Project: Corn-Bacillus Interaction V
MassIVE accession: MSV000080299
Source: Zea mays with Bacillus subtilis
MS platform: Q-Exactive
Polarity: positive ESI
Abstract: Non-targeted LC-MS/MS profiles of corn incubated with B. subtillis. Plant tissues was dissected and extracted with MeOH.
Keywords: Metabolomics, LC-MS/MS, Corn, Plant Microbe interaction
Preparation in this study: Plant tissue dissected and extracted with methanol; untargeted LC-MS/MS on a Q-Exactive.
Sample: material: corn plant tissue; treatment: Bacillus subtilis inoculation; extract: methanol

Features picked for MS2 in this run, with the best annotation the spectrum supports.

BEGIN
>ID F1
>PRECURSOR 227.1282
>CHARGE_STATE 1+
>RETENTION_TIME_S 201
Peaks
227.128:100 [C12H19O4+ (precursor)]
209.118:4
181.122:19 [C11H17O2+ (CH2O2 lost)]
164.115:16
163.941:4
163.112:98 [C11H15O+ (CH2O2 + H2O lost)]
162.008:3
146.105:4
145.101:30 [C11H13+ (CH6O4 lost)]
136.120:7
135.117:65 [C10H15+ (C2H4O4 lost)]
133.101:5 [C10H13+ (C2H6O4 lost)]
127.112:5 [C8H15O+]
125.060:4 [C7H9O2+]
121.101:16 [C9H13+]
121.065:4
119.086:11 [C9H11+]
117.070:4 [C9H9+]
109.101:14 [C8H13+]
107.086:20 [C8H11+]
107.049:6 [C7H7O+]
105.070:5 [C8H9+]
99.044:4
97.065:4
97.029:3
95.086:30 [C7H11+]
95.049:5 [C6H7O+]
93.070:20 [C7H9+]
91.054:3
90.977:6
84.960:4
83.086:8 [C6H11+]
81.070:12 [C6H9+]
79.054:10 [C6H7+]
END
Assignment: Ion C12H19O4+, likely [M+H]+ of C12H18O4; structure open. Estimated probability 0.91.

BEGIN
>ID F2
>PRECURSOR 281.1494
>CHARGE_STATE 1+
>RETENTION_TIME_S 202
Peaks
281.153:8 [C14H21N2O4+ (precursor)]
263.139:17 [C14H19N2O3+ (H2O lost)]
208.134:7 [C12H18NO2+ (C2H3NO2 lost)]
207.077:12 [C10H11N2O3+ (C4H10O lost)]
166.050:17 [C8H8NO3+]
165.068:4
139.060:3
138.055:27 [C7H8NO2+]
117.111:7
116.107:100 [C6H14NO+]
110.060:9 [C6H8NO+]
79.055:4 [C6H7+]
END
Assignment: Ion C14H21N2O4+, likely [M+H]+ of C14H20N2O4; structure open. Estimated probability 0.86.

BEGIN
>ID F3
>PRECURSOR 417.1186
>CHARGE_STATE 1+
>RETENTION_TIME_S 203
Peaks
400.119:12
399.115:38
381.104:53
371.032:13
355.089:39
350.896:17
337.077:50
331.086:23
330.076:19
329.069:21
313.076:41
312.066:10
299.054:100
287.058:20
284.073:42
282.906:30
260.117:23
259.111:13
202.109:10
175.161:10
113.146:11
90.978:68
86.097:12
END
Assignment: No annotation.

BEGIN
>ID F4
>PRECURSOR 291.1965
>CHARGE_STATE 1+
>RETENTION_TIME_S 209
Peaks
273.189:10
251.169:6
250.944:5
233.157:6
228.918:5
202.110:24
193.139:5
173.098:5
168.112:21
167.107:100 [C10H15O2+]
149.098:18
135.082:11
123.118:23
121.101:35 [C9H13+]
119.087:6 [C9H11+]
109.102:5 [C8H13+]
109.066:20
107.086:10 [C8H11+]
102.092:4
95.086:25 [C7H11+]
93.071:10 [C7H9+]
90.977:10
84.960:35
84.956:5
84.082:4
83.086:6 [C6H11+]
81.071:25 [C6H9+]
80.042:4
END
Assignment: Ion formula C18H27O3+; adduct and structure open. Estimated probability 1.00.

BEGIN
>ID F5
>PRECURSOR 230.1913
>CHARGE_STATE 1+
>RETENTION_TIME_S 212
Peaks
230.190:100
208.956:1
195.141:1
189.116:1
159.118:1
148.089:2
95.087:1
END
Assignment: Not annotated.
